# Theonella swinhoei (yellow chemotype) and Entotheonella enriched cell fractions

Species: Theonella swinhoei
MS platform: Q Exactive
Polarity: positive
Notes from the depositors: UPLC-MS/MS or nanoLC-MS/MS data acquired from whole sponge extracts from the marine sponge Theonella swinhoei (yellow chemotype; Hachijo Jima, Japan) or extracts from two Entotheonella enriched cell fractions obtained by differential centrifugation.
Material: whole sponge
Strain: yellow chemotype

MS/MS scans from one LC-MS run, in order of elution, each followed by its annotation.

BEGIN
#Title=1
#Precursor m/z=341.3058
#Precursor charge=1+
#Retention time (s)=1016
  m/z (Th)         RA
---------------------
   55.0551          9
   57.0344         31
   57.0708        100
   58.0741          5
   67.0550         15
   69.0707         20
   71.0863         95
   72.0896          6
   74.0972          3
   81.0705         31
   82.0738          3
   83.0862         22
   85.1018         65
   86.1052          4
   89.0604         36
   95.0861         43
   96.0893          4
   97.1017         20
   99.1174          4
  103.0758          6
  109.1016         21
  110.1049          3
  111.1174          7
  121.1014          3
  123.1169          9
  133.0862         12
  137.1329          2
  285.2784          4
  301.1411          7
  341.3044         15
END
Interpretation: Lipid MG 18:0 (C21H42O4, [M+H-H2O]+); chains and positions are not fixed. Confidence 0.91.
Peak assignments: 55.0551 C4H7+; 57.0344 C3H5O+; 57.0708 C4H9+; 67.0550 C5H7+; 69.0707 C5H9+; 71.0863 C5H11+; 81.0705 C6H9+; 83.0862 C6H11+; 85.1018 C6H13+; 95.0861 C7H11+; 97.1017 C7H13+; 103.0758 C5H11O2+; 109.1016 C8H13+; 111.1174 C8H15+; 123.1169 C9H15+; 341.3044 precursor

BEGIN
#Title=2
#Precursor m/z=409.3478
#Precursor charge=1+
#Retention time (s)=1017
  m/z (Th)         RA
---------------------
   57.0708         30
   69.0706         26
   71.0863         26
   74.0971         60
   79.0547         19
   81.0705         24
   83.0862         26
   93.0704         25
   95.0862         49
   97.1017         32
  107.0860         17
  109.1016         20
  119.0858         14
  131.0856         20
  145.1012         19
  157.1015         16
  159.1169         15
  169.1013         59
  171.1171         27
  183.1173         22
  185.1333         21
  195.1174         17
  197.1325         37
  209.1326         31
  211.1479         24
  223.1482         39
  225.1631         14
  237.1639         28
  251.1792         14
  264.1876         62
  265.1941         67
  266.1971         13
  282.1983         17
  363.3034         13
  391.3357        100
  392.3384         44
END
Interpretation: Ion formula C29H45O+; adduct and structure open. Confidence 0.93.
Peak assignments: 57.0708 C4H9+; 69.0706 C5H9+; 71.0863 C5H11+; 79.0547 C6H7+; 81.0705 C6H9+; 83.0862 C6H11+; 93.0704 C7H9+; 95.0862 C7H11+; 97.1017 C7H13+; 107.0860 C8H11+; 109.1016 C8H13+; 119.0858 C9H11+; 131.0856 C10H11+; 145.1012 C11H13+; 157.1015 C12H13+; 159.1169 C12H15+; 169.1013 C13H13+; 171.1171 C13H15+; 183.1173 C14H15+; 185.1333 C14H17+; 195.1174 C15H15+; 197.1325 C15H17+; 209.1326 C16H17+; 223.1482 C17H19+; 237.1639 C18H21+; 251.1792 C19H23+; 264.1876 C20H24+•; 282.1983 C20H26O+•; 391.3357 C29H43+ loss of H2O

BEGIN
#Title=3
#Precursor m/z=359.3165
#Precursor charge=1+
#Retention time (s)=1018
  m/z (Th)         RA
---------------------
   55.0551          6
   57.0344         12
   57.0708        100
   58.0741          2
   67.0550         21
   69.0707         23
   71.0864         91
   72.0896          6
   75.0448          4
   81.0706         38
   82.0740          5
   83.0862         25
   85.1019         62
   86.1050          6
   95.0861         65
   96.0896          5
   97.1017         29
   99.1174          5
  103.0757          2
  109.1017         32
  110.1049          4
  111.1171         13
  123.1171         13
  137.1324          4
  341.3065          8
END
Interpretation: C21H42O4, seen as [M+H]+: MG 18:0. Belongs to monoacylglycerol.
Peak assignments: 55.0551 C4H7+; 57.0344 C3H5O+; 57.0708 C4H9+; 67.0550 C5H7+; 69.0707 C5H9+; 71.0864 C5H11+; 75.0448 C3H7O2+; 81.0706 C6H9+; 83.0862 C6H11+; 85.1019 C6H13+; 95.0861 C7H11+; 97.1017 C7H13+; 99.1174 C7H15+; 103.0757 C5H11O2+; 109.1017 C8H13+; 111.1171 C8H15+; 123.1171 C9H15+; 137.1324 C10H17+; 341.3065 C21H41O3+ loss of H2O

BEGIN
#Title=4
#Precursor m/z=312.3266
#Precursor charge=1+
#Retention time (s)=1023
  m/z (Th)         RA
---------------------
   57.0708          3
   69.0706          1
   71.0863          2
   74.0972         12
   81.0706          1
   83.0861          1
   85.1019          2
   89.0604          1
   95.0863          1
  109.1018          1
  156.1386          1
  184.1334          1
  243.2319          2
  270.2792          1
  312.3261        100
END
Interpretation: C20H42NO+; most likely C20H41NO as [M+H]+. No structure assigned. Confidence 0.76.
Peak assignments: 57.0708 C4H9+; 69.0706 C5H9+; 71.0863 C5H11+; 74.0972 C4H12N+; 81.0706 C6H9+; 83.0861 C6H11+; 85.1019 C6H13+; 95.0863 C7H11+; 109.1018 C8H13+; 156.1386 C9H18NO+; 270.2792 C17H36NO+ loss of C3H6; 312.3261 precursor

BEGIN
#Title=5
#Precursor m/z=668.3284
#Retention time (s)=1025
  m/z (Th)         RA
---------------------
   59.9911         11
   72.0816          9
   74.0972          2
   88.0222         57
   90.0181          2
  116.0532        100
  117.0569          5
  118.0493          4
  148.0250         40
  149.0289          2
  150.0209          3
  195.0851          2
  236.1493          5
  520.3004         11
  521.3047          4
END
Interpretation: Unassigned.

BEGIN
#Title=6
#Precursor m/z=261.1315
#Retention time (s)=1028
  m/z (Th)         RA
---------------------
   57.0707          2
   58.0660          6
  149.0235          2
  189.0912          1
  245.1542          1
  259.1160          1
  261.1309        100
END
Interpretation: Unknown.

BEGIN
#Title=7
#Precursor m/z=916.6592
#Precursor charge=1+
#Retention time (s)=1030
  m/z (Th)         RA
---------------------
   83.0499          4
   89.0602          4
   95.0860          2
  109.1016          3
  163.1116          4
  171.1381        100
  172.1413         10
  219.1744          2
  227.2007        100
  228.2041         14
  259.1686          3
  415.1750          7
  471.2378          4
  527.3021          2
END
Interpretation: C46H94NO16+; most likely C46H90O16 as [M+NH4]+. No structure assigned. Confidence 0.94.
Peak assignments: 89.0602 C4H9O2+; 163.1116 C11H15O+; 171.1381 C10H19O2+; 227.2007 C14H27O2+; 415.1750 C23H27O7+
Chance of each structure for C46H90O16 [M+NH4]+: CCCCCCCCCCCC(=O)OCCOCCOCCOCCOCCOCCOCCOCCOCCOCCOCCOCCOCCOC(=O)CCCCCCC (in silico): 0.22; not listed: 0.78

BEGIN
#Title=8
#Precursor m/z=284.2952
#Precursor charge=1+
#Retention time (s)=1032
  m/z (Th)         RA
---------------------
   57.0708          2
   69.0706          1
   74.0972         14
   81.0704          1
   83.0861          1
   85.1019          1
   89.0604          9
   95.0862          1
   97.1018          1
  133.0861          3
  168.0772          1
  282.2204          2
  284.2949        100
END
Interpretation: C18H38NO+; most likely C18H37NO as [M+H]+. No structure assigned. Confidence 0.91.
Peak assignments: 57.0708 C4H9+; 69.0706 C5H9+; 74.0972 C4H12N+; 81.0704 C6H9+; 83.0861 C6H11+; 85.1019 C6H13+; 95.0862 C7H11+; 97.1018 C7H13+; 284.2949 precursor
Chance of each structure for C18H37NO [M+H]+: N,N-diethyltetradecanamide, CCCCCCCCCCCCCC(=O)N(CC)CC: 0.12; not listed: 0.88

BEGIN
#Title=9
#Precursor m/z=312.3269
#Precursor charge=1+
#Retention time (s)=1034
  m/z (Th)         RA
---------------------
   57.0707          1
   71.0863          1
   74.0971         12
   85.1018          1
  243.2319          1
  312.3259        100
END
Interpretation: Ion formula C20H42NO+; adduct and structure open. Class: Fatty Acyls. Confidence 1.00.
Peak assignments: 57.0707 C4H9+; 71.0863 C5H11+; 74.0971 C4H12N+; 85.1018 C6H13+; 312.3259 precursor

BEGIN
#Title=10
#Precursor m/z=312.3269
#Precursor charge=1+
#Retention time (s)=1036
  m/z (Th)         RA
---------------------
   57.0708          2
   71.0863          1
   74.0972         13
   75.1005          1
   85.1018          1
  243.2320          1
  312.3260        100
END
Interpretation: Ion formula C20H42NO+; adduct and structure open. Class: Fatty Acyls. Confidence 1.00.
Peak assignments: 57.0708 C4H9+; 71.0863 C5H11+; 74.0972 C4H12N+; 85.1018 C6H13+; 312.3260 precursor

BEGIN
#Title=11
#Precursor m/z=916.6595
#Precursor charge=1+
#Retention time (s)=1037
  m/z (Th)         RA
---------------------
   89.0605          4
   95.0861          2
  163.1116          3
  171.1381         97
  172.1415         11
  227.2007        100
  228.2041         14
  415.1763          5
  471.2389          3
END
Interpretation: C46H94NO16+; most likely C46H90O16 as [M+NH4]+. No structure assigned. Confidence 0.95.
Peak assignments: 89.0605 C4H9O2+; 171.1381 C10H19O2+; 227.2007 C14H27O2+; 415.1763 C23H27O7+
Chance of each structure for C46H90O16 [M+NH4]+: CCCCCCCCCCCC(=O)OCCOCCOCCOCCOCCOCCOCCOCCOCCOCCOCCOCCOCCOC(=O)CCCCCCC (in silico): 0.22; not listed: 0.78

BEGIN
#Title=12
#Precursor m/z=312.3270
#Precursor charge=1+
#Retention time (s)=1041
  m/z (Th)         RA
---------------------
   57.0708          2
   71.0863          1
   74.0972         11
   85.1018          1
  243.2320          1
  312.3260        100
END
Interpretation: Ion formula C20H42NO+; adduct and structure open. Class: Fatty Acyls. Confidence 1.00.
Peak assignments: 57.0708 C4H9+; 71.0863 C5H11+; 74.0972 C4H12N+; 85.1018 C6H13+; 312.3260 precursor

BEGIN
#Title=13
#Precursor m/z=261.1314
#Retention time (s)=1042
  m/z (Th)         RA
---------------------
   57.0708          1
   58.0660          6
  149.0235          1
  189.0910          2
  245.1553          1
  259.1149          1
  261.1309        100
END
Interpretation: No annotation.

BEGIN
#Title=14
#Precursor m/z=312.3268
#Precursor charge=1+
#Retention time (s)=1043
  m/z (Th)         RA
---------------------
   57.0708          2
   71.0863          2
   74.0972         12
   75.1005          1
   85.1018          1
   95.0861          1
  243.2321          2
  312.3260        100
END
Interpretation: Ion formula C20H42NO+; adduct and structure open. Class: Fatty Acyls. Confidence 1.00.
Peak assignments: 57.0708 C4H9+; 71.0863 C5H11+; 74.0972 C4H12N+; 85.1018 C6H13+; 95.0861 C7H11+; 312.3260 precursor

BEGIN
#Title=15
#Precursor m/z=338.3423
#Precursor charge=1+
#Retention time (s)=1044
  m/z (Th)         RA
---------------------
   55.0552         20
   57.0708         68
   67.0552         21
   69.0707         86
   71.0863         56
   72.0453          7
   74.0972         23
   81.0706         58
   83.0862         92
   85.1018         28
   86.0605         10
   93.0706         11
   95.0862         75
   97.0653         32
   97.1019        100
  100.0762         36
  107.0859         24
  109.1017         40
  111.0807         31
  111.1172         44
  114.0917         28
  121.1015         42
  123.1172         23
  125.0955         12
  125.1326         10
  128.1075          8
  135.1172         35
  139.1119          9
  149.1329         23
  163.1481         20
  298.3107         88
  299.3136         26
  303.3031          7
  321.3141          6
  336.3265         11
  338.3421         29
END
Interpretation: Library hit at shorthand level: FA 22:1 amide | C22H43NO | [M+H]+. Class: fatty acid amide.
Peak assignments: 55.0552 C4H7+; 57.0708 C4H9+; 67.0552 C5H7+; 69.0707 C5H9+; 71.0863 C5H11+; 81.0706 C6H9+; 83.0862 C6H11+; 85.1018 C6H13+; 86.0605 C4H8NO+; 93.0706 C7H9+; 95.0862 C7H11+; 97.0653 C6H9O+; 97.1019 C7H13+; 100.0762 C5H10NO+; 107.0859 C8H11+; 109.1017 C8H13+; 111.0807 C7H11O+; 111.1172 C8H15+; 114.0917 C6H12NO+; 121.1015 C9H13+; 123.1172 C9H15+; 125.0955 C8H13O+; 125.1326 C9H17+; 128.1075 C7H14NO+; 135.1172 C10H15+; 139.1119 C9H15O+; 149.1329 C11H17+; 163.1481 C12H19+; 338.3421 precursor

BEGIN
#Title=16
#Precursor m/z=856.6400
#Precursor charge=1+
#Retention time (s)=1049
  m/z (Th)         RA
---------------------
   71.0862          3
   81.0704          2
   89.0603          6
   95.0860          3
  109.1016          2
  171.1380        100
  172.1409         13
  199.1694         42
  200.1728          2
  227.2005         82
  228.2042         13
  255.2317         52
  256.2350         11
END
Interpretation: C44H90NO14+; most likely C44H86O14 as [M+NH4]+. No structure assigned. Confidence 0.99.
Peak assignments: 89.0603 C4H9O2+; 171.1380 C10H19O2+; 199.1694 C12H23O2+; 227.2005 C14H27O2+; 255.2317 C16H31O2+
Chance of each structure for C44H86O14 [M+NH4]+: CCCCCCCCCCCC(=O)OCCOCCOCCOCCOCCOCCOCCOCCOCCOCCOCCOC(=O)CCCCCCCCC: 0.25; CCCCCCCCCCCCCC(=O)OCCOCCOCCOCCOCCOCCOCCOCCOCCOCCOCCOC(=O)CCCCCCC (in silico): 0.16; not listed: 0.59

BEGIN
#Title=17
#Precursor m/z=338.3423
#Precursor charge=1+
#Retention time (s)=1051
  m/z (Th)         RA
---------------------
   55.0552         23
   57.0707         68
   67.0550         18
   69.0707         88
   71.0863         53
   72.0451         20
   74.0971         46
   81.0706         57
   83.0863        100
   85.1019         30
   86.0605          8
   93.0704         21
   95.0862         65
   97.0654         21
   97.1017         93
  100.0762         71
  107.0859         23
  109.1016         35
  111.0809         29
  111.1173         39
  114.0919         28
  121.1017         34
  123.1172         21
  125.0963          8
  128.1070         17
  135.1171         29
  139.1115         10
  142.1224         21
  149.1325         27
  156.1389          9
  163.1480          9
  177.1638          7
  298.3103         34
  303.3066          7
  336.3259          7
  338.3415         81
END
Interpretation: Lipid FA 22:1 amide (C22H43NO, [M+H]+), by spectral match. Double-bond position and branching are not determined. Compound class: fatty acid amide.
Peak assignments: 55.0552 C4H7+; 57.0707 C4H9+; 67.0550 C5H7+; 69.0707 C5H9+; 71.0863 C5H11+; 81.0706 C6H9+; 83.0863 C6H11+; 85.1019 C6H13+; 86.0605 C4H8NO+; 93.0704 C7H9+; 95.0862 C7H11+; 97.0654 C6H9O+; 97.1017 C7H13+; 100.0762 C5H10NO+; 107.0859 C8H11+; 109.1016 C8H13+; 111.0809 C7H11O+; 111.1173 C8H15+; 114.0919 C6H12NO+; 121.1017 C9H13+; 123.1172 C9H15+; 125.0963 C8H13O+; 128.1070 C7H14NO+; 135.1171 C10H15+; 139.1115 C9H15O+; 149.1325 C11H17+; 163.1480 C12H19+; 338.3415 precursor

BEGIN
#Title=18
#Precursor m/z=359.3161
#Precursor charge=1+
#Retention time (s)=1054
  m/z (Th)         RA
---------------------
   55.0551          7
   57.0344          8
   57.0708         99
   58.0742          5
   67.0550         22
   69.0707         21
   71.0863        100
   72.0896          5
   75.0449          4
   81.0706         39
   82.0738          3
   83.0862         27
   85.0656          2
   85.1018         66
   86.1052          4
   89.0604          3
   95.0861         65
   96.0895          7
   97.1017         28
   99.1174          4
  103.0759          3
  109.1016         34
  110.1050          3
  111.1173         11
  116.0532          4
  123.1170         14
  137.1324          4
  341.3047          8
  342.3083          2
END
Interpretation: MG 18:0, C21H42O4, [M+H]+ (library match). Compound class: monoacylglycerol.
Peak assignments: 55.0551 C4H7+; 57.0344 C3H5O+; 57.0708 C4H9+; 67.0550 C5H7+; 69.0707 C5H9+; 71.0863 C5H11+; 75.0449 C3H7O2+; 81.0706 C6H9+; 83.0862 C6H11+; 85.0656 C5H9O+; 85.1018 C6H13+; 95.0861 C7H11+; 97.1017 C7H13+; 99.1174 C7H15+; 103.0759 C5H11O2+; 109.1016 C8H13+; 111.1173 C8H15+; 123.1170 C9H15+; 137.1324 C10H17+
